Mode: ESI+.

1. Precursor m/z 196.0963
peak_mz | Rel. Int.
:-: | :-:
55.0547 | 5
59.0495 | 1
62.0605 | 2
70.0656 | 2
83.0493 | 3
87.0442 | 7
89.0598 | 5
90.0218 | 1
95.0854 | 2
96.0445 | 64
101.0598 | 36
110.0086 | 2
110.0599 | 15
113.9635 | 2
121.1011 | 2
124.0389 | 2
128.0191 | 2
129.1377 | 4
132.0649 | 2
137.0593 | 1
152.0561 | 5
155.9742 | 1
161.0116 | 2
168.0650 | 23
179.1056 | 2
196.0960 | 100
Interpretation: The ion is C10H14NO3+. Confidence 0.99. Retention time: 82 s.
Peak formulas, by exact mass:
55.0547: C4H7+
83.0493: C5H7O+
87.0442: C4H7O2+
89.0598: C4H9O2+
96.0445: C5H6NO+
101.0598: C5H9O2+
110.0599: C6H8NO+
168.0650: C8H10NO3+
196.0960: C10H14NO3+ (precursor)
Ranked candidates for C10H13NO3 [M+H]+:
5-(4-oxo-1-pyridinyl)pentanoic acid, O=C(O)CCCCn1ccc(=O)cc1: 0.13
O=C([O-])CCCC[n+]1cccc(O)c1 (in silico): 0.03
something else: 0.84

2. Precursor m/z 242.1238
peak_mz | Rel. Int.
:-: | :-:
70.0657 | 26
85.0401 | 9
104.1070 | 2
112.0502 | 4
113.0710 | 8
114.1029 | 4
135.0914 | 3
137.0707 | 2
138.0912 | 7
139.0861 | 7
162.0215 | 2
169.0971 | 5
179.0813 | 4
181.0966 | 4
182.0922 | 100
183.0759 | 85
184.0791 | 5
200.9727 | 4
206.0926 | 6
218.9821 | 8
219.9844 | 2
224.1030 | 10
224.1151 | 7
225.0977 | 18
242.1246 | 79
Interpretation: Likely formula C9H15N5O3 ([M+H]+, ion C9H16N5O3+). Confidence 0.88. Retention time: 83 s.
Peak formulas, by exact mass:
70.0657: C4H8N+
85.0401: C3H5N2O+
112.0502: C4H6N3O+
113.0710: C5H9N2O+
114.1029: C5H12N3+
139.0861: C7H11N2O+
169.0971: C8H13N2O2+
182.0922: C8H12N3O2+
183.0759: C8H11N2O3+
224.1151: C9H14N5O2+
225.0977: C9H13N4O3+
242.1246: C9H16N5O3+ (precursor)

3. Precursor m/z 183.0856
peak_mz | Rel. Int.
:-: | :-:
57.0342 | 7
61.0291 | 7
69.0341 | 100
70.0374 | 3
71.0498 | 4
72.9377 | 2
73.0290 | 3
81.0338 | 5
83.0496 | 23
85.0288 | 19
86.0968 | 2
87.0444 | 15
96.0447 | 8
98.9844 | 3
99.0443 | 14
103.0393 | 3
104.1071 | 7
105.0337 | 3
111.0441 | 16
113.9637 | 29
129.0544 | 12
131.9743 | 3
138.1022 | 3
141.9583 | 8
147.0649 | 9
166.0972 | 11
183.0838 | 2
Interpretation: Tentative: Mannitol (C6H14O6, [M+H]+), OCC(O)C(O)C(O)C(O)CO, or a close isomer. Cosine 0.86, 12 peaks. Retention time: 85 s.
Peak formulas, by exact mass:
57.0342: C3H5O+
61.0291: C2H5O2+
69.0341: C4H5O+
83.0496: C5H7O+
85.0288: C4H5O2+
87.0444: C4H7O2+
99.0443: C5H7O2+
103.0393: C4H7O3+
111.0441: C6H7O2+
129.0544: C6H9O3+
147.0649: C6H11O4+

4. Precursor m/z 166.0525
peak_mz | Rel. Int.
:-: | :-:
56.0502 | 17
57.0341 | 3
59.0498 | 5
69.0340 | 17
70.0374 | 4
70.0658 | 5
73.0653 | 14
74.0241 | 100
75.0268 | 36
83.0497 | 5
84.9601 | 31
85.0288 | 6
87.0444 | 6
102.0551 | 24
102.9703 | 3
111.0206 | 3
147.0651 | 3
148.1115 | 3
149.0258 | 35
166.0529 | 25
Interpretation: C5H11NO3S, [M+H]+: Methionine sulfoxide or an isomer (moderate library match). CS(=O)CCC(N)C(=O)O. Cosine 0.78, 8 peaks. Retention time: 86 s.
Peak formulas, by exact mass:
56.0502: C3H6N+
74.0241: C2H4NO2+
85.0288: C4H5O2+
102.0551: C4H8NO2+
149.0258: C5H9O3S+
166.0529: C5H12NO3S+ (precursor)

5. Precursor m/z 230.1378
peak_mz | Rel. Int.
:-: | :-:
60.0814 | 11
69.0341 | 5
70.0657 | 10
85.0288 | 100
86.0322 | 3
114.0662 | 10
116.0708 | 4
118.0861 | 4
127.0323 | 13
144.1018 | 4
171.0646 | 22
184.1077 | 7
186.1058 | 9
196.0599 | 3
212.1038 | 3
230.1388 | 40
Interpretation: [M+H]+ of CAR 4:1, C11H19NO4 (rule-based lipid annotation). Retention time: 86 s.
Peak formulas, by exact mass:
60.0814: C3H10N+
69.0341: C4H5O+
70.0657: C4H8N+
85.0288: C4H5O2+
116.0708: C5H10NO2+
118.0861: C5H12NO2+
171.0646: C8H11O4+
230.1388: C11H20NO4+ (precursor)

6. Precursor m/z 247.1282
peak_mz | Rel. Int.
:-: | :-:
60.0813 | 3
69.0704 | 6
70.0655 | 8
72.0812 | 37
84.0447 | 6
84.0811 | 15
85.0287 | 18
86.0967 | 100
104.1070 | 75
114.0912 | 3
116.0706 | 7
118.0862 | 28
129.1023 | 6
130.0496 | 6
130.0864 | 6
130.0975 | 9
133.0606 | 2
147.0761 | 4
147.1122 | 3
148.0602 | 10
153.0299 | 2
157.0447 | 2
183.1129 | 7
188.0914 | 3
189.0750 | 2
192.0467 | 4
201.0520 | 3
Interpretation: Likely formula C10H18N2O5 ([M+H]+, ion C10H19N2O5+). Confidence 0.99. Retention time: 87 s.
Peak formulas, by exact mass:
69.0704: C5H9+
70.0655: C4H8N+
72.0812: C4H10N+
84.0447: C4H6NO+
84.0811: C5H10N+
85.0287: C4H5O2+
86.0967: C5H12N+
104.1070: C5H14NO+
116.0706: C5H10NO2+
118.0862: C5H12NO2+
129.1023: C6H13N2O+
130.0496: C5H8NO3+
130.0864: C6H12NO2+
148.0602: C5H10NO4+
183.1129: C9H15N2O2+

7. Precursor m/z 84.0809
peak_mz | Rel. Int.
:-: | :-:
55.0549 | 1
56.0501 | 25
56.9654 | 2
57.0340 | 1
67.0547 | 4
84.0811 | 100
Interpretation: The ion is C5H10N+. Confidence 1.00. Retention time: 88 s.
Peak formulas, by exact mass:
56.0501: C3H6N+
67.0547: C5H7+
84.0811: C5H10N+ (precursor)
Ranked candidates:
Prolinol, OCC1CCCN1 as [M+H-H2O]+: 0.14
piperidin-3-ol, OC1CCCNC1 as [M+H-H2O]+: 0.10
Tetrahydropyridine, C1=CNCCC1 as [M+H]+: 0.05
something else: 0.71

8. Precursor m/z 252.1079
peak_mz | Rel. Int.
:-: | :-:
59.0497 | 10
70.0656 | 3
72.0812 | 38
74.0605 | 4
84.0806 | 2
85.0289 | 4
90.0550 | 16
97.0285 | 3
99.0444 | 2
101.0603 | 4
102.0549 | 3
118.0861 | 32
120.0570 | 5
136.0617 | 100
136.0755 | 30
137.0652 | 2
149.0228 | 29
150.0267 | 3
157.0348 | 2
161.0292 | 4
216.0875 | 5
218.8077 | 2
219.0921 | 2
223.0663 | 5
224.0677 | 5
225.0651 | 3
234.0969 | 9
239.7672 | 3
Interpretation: Likely formula C10H13N5O3 ([M+H]+, ion C10H14N5O3+). Confidence 1.00. Retention time: 89 s.
Peak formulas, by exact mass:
59.0497: C3H7O+
72.0812: C4H10N+
74.0605: C3H8NO+
90.0550: C3H8NO2+
136.0617: C5H6N5+
136.0755: C8H10NO+
216.0875: C10H10N5O+
Ranked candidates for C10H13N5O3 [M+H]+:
cordycepin, Nc1ncnc2c1ncn2C1OC(CO)CC1O: 0.27
Deoxyadenosine, Nc1ncnc2c1ncn2C1CC(O)C(CO)O1: 0.16
5'-deoxyadenosine, CC1OC(n2cnc3c(N)ncnc32)C(O)C1O: 0.09
Oxetanocin A, Nc1ncnc2c1ncn2C1OC(CO)C1CO: 0.04
Nc1ncnc2c1ncn2C(O)C1(O)CC1CO (in silico): 0.03
something else: 0.41

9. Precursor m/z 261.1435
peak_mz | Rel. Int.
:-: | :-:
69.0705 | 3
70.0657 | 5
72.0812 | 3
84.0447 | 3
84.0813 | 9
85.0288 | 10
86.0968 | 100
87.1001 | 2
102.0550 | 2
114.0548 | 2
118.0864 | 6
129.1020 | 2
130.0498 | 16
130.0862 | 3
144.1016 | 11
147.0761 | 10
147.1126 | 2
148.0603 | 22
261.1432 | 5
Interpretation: Putatively Leu-Glu (C11H20N2O5, [M+H]+): CC(C)CC(N)C(=O)NC(CCC(=O)O)C(=O)O Stereochemistry is not determined. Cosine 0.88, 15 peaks. Retention time: 90 s.
Peak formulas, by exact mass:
69.0705: C5H9+
70.0657: C4H8N+
72.0812: C4H10N+
84.0447: C4H6NO+
84.0813: C5H10N+
85.0288: C4H5O2+
86.0968: C5H12N+
102.0550: C4H8NO2+
118.0864: C5H12NO2+
129.1020: C6H13N2O+
130.0498: C5H8NO3+
130.0862: C6H12NO2+
147.0761: C5H11N2O3+
147.1126: C6H15N2O2+
148.0603: C5H10NO4+
261.1432: C11H21N2O5+ (precursor)

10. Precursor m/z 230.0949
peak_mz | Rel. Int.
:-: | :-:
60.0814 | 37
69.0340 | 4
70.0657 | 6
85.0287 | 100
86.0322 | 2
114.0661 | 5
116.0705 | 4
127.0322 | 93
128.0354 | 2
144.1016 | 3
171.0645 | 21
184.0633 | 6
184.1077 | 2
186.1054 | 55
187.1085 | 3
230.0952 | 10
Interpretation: The ion is C9H16N3O2S+. Confidence 1.00. Retention time: 90 s.
Peak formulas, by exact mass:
60.0814: C3H10N+
69.0340: C4H5O+
70.0657: C4H8N+
85.0287: C4H5O2+
114.0661: C4H8N3O+
127.0322: C5H7N2S+
186.1054: C8H16N3S+
230.0952: C9H16N3O2S+ (precursor)

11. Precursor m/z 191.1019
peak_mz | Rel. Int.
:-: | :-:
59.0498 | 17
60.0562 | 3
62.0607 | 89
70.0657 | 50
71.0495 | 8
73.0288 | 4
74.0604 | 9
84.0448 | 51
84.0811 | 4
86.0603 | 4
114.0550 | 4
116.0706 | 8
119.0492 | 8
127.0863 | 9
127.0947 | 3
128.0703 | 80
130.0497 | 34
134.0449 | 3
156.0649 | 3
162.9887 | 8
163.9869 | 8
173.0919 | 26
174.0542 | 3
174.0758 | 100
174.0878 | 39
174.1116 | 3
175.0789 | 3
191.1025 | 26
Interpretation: Likely formula C7H14N2O4 ([M+H]+, ion C7H15N2O4+). Class: Carboxylic acids and derivatives. Confidence 0.96. Retention time: 90 s.
Peak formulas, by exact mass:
59.0498: C3H7O+
62.0607: C2H8NO+
70.0657: C4H8N+
71.0495: C4H7O+
73.0288: C3H5O2+
74.0604: C3H8NO+
84.0448: C4H6NO+
114.0550: C5H8NO2+
116.0706: C5H10NO2+
127.0863: C6H11N2O+
128.0703: C6H10NO2+
130.0497: C5H8NO3+
173.0919: C7H13N2O3+
174.0758: C7H12NO4+
191.1025: C7H15N2O4+ (precursor)
Ranked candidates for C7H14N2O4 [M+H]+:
n5-(2-hydroxyethyl)-l-glutamine, NC(CCC(=O)NCCO)C(=O)O: 0.07
2-amino-5-(2-aminoethoxy)-5-oxopentanoic acid, NCCOC(=O)CCC(N)C(=O)O: 0.06
something else: 0.87

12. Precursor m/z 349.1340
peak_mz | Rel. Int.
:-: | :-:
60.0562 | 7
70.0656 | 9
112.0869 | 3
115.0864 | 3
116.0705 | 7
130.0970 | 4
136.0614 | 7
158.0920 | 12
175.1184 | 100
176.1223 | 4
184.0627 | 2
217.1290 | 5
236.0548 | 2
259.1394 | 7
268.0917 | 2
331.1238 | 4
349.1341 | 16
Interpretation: Likely formula C12H20N4O8 ([M+H]+, ion C12H21N4O8+). Class: Carboxylic acids and derivatives. Confidence 0.96. Retention time: 93 s.
Peak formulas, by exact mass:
70.0656: C4H8N+
116.0705: C5H10NO2+
158.0920: C6H12N3O2+
175.1184: C6H15N4O2+
217.1290: C8H17N4O3+
259.1394: C10H19N4O4+
349.1341: C12H21N4O8+ (precursor)
Ranked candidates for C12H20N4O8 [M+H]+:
N=C(N)NCCCC(NC(=O)C(O)(CC(=O)O)CC(=O)O)C(=O)O: 0.17
NC(N)=NCCCC(N)C(=O)OC(=O)CC(O)(CC(=O)O)C(=O)O: 0.04
N2-(2-Carboxymethyl-2-hydroxysuccinoyl)arginine, COC(=O)C(O)(CC(=O)O)C(=O)NC(CCCNC(=N)N)C(=O)O: 0.03
something else: 0.76

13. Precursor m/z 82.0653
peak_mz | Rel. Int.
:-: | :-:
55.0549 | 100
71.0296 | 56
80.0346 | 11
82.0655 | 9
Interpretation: The ion is C5H8N+. Possibly formed in the source. Confidence 0.96. Retention time: 94 s.
Peak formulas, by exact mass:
55.0549: C4H7+
82.0655: C5H8N+ (precursor)

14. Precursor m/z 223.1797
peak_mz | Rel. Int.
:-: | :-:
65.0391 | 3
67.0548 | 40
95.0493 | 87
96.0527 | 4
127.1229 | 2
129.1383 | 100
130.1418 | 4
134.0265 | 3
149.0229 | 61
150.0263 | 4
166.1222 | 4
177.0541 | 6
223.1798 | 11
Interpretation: Likely formula C13H22N2O ([M+H]+, ion C13H23N2O+). Confidence 0.99. Retention time: 95 s.
Peak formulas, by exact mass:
67.0548: C5H7+
95.0493: C6H7O+
129.1383: C7H17N2+
223.1798: C13H23N2O+ (precursor)
Ranked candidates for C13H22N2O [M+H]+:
Nigragillin, CC=CC=CC(=O)N1CC(C)N(C)CC1C: 0.28
1-(2,4,6-trimethylpiperazin-1-yl)hexa-2,4-dien-1-one, CC=CC=CC(=O)N1C(C)CN(C)CC1C: 0.10
something else: 0.62

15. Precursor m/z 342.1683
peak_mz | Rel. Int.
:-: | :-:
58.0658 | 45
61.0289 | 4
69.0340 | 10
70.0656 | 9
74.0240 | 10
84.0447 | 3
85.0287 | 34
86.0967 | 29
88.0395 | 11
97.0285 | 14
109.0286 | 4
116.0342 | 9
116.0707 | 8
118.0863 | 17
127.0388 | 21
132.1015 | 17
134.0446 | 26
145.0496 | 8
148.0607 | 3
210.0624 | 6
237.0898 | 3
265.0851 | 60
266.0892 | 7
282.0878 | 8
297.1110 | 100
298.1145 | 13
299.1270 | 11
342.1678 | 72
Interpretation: Likely formula C20H24NO4 ([M]+, ion C20H24NO4+). Confidence 0.96. Retention time: 97 s.
Peak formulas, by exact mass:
58.0658: C3H8N+
69.0340: C4H5O+
70.0656: C4H8N+
74.0240: C2H4NO2+
85.0287: C4H5O2+
86.0967: C5H12N+
88.0395: C3H6NO2+
97.0285: C5H5O2+
116.0342: C4H6NO3+
116.0707: C5H10NO2+
118.0863: C5H12NO2+
127.0388: C6H7O3+
132.1015: C6H14NO2+
134.0446: C4H8NO4+
145.0496: C6H9O4+
265.0851: C17H13O3+
297.1110: C18H17O4+
299.1270: C18H19O4+
342.1678: C20H24NO4+ (precursor)

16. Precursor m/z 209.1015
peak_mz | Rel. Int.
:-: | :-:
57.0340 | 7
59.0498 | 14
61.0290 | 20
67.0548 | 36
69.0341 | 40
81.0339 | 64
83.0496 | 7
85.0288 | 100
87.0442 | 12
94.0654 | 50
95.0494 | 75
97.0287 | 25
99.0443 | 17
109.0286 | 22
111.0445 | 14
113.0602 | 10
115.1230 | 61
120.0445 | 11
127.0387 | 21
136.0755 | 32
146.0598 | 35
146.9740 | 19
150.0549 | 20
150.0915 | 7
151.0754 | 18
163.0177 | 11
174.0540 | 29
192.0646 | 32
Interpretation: The ion is C8H17O6+. Confidence 1.00. Retention time: 97 s.
Peak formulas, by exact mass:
57.0340: C3H5O+
59.0498: C3H7O+
61.0290: C2H5O2+
67.0548: C5H7+
69.0341: C4H5O+
81.0339: C5H5O+
83.0496: C5H7O+
85.0288: C4H5O2+
87.0442: C4H7O2+
95.0494: C6H7O+
97.0287: C5H5O2+
99.0443: C5H7O2+
109.0286: C6H5O2+
111.0445: C6H7O2+
113.0602: C6H9O2+
127.0387: C6H7O3+

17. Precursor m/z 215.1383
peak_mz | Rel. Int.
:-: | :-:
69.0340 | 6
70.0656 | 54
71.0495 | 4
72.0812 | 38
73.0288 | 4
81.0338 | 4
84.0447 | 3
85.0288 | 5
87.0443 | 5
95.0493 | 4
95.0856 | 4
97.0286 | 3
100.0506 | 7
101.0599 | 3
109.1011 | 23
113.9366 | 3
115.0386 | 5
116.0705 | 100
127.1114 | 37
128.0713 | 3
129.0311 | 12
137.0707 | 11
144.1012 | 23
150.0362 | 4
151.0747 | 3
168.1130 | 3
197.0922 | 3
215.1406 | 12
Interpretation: Likely formula C10H18N2O3 ([M+H]+, ion C10H19N2O3+). Confidence 0.98. Retention time: 98 s.
Peak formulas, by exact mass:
69.0340: C4H5O+
70.0656: C4H8N+
72.0812: C4H10N+
85.0288: C4H5O2+
87.0443: C4H7O2+
95.0856: C7H11+
109.1011: C8H13+
115.0386: C5H7O3+
116.0705: C5H10NO2+
127.1114: C8H15O+
137.0707: C7H9N2O+
144.1012: C7H14NO2+
215.1406: C10H19N2O3+ (precursor)

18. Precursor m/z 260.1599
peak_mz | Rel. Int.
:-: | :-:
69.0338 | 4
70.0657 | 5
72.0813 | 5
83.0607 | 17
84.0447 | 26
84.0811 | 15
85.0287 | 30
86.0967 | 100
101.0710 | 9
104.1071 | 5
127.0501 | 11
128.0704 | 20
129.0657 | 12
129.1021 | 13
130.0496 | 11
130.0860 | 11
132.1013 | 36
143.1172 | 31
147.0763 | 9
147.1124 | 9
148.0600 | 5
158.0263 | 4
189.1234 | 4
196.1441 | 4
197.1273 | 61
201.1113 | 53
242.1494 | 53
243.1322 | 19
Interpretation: Likely formula C11H21N3O4 ([M+H]+, ion C11H22N3O4+). Confidence 0.94. Retention time: 98 s.
Peak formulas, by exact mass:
70.0657: C4H8N+
72.0813: C4H10N+
83.0607: C4H7N2+
84.0447: C4H6NO+
84.0811: C5H10N+
85.0287: C4H5O2+
86.0967: C5H12N+
101.0710: C4H9N2O+
104.1071: C5H14NO+
127.0501: C5H7N2O2+
128.0704: C6H10NO2+
129.0657: C5H9N2O2+
129.1021: C6H13N2O+
130.0496: C5H8NO3+
130.0860: C6H12NO2+
132.1013: C6H14NO2+
143.1172: C7H15N2O+
147.0763: C5H11N2O3+
147.1124: C6H15N2O2+
148.0600: C5H10NO4+
189.1234: C8H17N2O3+
197.1273: C10H17N2O2+
201.1113: C10H17O4+
242.1494: C11H20N3O3+
Ranked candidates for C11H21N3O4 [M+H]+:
Gln-Ile, CCC(C)C(NC(=O)C(N)CCC(N)=O)C(=O)O: 0.07
Gln-Leu, CC(C)CC(NC(=O)C(N)CCC(N)=O)C(=O)O: 0.06
something else: 0.87

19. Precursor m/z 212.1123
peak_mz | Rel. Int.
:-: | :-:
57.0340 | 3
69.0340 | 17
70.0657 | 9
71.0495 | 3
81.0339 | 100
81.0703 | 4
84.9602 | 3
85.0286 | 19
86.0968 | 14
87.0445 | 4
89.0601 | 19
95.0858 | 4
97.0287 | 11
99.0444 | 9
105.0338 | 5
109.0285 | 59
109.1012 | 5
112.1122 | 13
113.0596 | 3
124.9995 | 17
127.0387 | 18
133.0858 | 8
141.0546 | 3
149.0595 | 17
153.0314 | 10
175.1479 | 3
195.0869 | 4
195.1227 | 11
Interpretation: The ion is C7H18NO6+. Confidence 1.00. Retention time: 101 s.
Peak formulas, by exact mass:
69.0340: C4H5O+
81.0339: C5H5O+
85.0286: C4H5O2+
89.0601: C4H9O2+
97.0287: C5H5O2+
99.0444: C5H7O2+
105.0338: C7H5O+
109.0285: C6H5O2+
127.0387: C6H7O3+
133.0858: C6H13O3+

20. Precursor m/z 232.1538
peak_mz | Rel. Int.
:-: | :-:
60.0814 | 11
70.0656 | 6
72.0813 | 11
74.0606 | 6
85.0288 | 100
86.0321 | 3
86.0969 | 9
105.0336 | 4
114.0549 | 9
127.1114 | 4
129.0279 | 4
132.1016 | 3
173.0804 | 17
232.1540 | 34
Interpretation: Fragments are those of a acylcarnitine. Mass fits CAR 4:0, C11H21NO4, as [M+H]+. The spectrum gives chain length, not branching or attachment site. Retention time: 106 s.
Peak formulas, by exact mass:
60.0814: C3H10N+
70.0656: C4H8N+
72.0813: C4H10N+
74.0606: C3H8NO+
85.0288: C4H5O2+
86.0969: C5H12N+
105.0336: C7H5O+
114.0549: C5H8NO2+
173.0804: C8H13O4+
232.1540: C11H22NO4+ (precursor)

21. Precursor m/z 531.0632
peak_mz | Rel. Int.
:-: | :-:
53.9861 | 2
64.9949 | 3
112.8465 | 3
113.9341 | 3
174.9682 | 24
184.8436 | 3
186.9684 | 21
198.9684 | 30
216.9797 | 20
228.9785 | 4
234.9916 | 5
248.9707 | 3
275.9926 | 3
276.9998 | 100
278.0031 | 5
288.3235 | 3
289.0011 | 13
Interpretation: Unknown. Retention time: 106 s.

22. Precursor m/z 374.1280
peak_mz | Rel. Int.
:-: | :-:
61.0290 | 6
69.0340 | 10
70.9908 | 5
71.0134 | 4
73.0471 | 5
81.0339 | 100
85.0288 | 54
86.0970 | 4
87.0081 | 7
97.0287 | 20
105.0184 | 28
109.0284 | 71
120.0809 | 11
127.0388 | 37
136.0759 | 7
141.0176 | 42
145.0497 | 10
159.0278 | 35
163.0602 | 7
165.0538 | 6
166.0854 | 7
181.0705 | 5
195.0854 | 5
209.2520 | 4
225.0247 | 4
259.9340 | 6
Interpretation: Likely formula C12H20O12 ([M+NH4]+, ion C12H24NO12+). Confidence 0.95. Retention time: 110 s.
Peak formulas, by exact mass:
61.0290: C2H5O2+
69.0340: C4H5O+
71.0134: C3H3O2+
81.0339: C5H5O+
85.0288: C4H5O2+
87.0081: C3H3O3+
97.0287: C5H5O2+
105.0184: C3H5O4+
109.0284: C6H5O2+
127.0388: C6H7O3+
141.0176: C6H5O4+
145.0497: C6H9O4+
159.0278: C6H7O5+
163.0602: C6H11O5+
165.0538: C9H9O3+
166.0854: C9H12NO2+
181.0705: C6H13O6+
195.0854: C7H15O6+
225.0247: C6H9O9+
Ranked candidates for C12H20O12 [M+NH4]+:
Glca-gal, O=C(O)C1OC(OC2C(O)C(O)OC(CO)C2O)C(O)C(O)C1O: 0.06
4-O-Glucopyranuronosyl-galactose, O=C(O)C1OC(OC2C(CO)OC(O)C(O)C2O)C(O)C(O)C1O: 0.04
something else: 0.90

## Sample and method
Organisms in the study include: Bacteria, Fungi
Mass spectrometer: Q Exactive Plus
Setting: high humidity chamber (94% relative humidity)
Material: building material coupon swab
Data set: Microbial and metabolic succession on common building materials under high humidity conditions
